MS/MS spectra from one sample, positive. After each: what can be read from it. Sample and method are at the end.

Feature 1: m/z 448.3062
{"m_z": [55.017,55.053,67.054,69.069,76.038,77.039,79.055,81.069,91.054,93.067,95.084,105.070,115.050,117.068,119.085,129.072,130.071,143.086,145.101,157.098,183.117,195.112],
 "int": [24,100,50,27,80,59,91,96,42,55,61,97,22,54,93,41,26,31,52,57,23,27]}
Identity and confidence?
Composition C26H42NO5+; not identified further. (p = 1.00). Eluted at 1.7 min.

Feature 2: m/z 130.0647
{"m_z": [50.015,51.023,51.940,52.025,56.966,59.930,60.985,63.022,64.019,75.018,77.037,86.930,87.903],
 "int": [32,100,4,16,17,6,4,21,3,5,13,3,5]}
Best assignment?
Composition C9H8N+; not identified further. Class: Quinolines and derivatives. (p = 0.99). Eluted at 0.7 min.

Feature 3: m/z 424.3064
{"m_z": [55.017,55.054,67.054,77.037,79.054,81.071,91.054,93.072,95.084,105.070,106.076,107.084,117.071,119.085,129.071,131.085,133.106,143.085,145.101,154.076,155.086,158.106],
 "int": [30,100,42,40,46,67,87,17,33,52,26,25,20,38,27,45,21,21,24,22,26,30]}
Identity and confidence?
Composition C24H42NO5+; not identified further. (p = 1.00). Eluted at 1.9 min.

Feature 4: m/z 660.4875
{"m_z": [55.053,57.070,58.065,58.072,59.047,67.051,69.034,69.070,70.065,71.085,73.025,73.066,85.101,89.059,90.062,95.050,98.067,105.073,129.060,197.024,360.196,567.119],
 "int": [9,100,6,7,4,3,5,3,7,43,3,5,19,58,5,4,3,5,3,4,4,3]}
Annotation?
Ion C32H70NO12+, likely [M+NH4]+ of C32H66O12; structure open. Class: Organooxygen compounds. (p = 0.94). Eluted at 2.3 min.
Possible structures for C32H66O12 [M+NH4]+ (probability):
  CCCCCCCCCCOCCOCCOCCOCCOCCOCCOCCOCCOCCOCCOCCO, p=0.49
  CC(C)CCCCCCCOCCOCCOCCOCCOCCOCCOCCOCCOCCOCCOCCO, p=0.04
  something else, p=0.47

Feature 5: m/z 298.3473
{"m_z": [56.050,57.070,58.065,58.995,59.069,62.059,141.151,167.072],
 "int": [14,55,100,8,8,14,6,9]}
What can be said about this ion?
Composition C20H44N+; not identified further. Class: Organonitrogen compounds. (p = 0.98). Eluted at 2.7 min.

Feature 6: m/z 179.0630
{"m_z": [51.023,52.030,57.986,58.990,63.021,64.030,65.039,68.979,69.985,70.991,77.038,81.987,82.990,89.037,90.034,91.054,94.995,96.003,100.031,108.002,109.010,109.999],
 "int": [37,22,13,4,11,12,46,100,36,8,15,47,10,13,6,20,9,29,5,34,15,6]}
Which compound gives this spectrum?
Ion C9H11N2S+, likely [M+H]+ of C9H10N2S; structure open. (p = 0.85). Eluted at 1.2 min.

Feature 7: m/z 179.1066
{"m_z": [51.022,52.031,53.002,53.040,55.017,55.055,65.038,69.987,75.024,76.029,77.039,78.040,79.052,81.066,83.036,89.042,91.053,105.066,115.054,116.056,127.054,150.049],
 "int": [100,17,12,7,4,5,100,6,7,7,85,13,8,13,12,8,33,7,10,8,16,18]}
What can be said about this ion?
Composition C11H15O2+; not identified further. (p = 0.99). Eluted at 1.4 min.

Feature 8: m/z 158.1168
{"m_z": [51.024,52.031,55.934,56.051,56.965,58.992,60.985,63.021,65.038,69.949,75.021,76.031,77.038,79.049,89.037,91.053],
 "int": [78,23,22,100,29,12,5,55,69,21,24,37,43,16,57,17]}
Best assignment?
Ion C8H16NO2+, likely [M+H]+ of C8H15NO2; structure open. (p = 0.91). Eluted at 1.4 min.

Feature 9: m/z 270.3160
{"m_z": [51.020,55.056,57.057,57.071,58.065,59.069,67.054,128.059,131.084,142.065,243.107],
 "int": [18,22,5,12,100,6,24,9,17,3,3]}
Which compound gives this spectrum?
Composition C18H40N+; not identified further. Class: Organonitrogen compounds. (p = 0.99). Eluted at 2.4 min.
Possible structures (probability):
  Dimethyldioctylammonium, CCCCCCCC[N+](C)(C)CCCCCCCC as [M]+, p=0.10
  N,N-dimethylhexadecan-1-amine, CCCCCCCCCCCCCCCCN(C)C as [M+H]+, p=0.08
  something else, p=0.82

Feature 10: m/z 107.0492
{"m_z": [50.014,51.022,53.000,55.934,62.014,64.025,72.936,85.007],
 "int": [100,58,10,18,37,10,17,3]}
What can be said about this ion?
Composition C7H7O+; not identified further. (p = 0.99). Eluted at 0.9 min.

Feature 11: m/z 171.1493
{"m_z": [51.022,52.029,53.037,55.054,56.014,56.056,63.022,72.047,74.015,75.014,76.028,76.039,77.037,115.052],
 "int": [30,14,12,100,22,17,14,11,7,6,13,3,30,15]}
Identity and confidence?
Ion C9H19N2O+, likely [M+H]+ of C9H18N2O; structure open. (p = 0.90). Eluted at 1.5 min.
Possible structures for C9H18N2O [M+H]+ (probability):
  3-Cyclohexyl-1,1-dimethylurea, CN(C)C(=O)NC1CCCCC1, p=0.48
  something else, p=0.52

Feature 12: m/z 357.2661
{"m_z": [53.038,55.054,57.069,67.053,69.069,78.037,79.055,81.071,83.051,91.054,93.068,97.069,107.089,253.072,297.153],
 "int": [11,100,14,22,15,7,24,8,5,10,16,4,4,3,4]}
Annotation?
Ion C20H37O5+, likely [M+H]+ of C20H36O5; structure open. (p = 0.93). Eluted at 2.4 min.

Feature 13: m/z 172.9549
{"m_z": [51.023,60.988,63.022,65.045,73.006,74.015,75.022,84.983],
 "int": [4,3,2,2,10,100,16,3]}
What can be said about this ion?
Formula only (level 4): ion C7H3Cl2O+; adduct uncertain. Eluted at 1.4 min.

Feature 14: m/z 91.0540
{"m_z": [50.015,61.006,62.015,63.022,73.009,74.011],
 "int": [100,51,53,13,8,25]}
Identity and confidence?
Best ion formula, uncertain: C7H7+. (p = 0.83). Eluted at 1.2 min.

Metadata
Sample origin: Antarctic bacteria
Mass spectrometer: Agilent QTOF
Preparation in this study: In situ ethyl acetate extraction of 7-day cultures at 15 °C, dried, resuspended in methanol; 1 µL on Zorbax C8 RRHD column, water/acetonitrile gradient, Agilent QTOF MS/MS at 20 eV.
Medium: CGA
Treatment: lipopolysaccharide (LPS)
Project: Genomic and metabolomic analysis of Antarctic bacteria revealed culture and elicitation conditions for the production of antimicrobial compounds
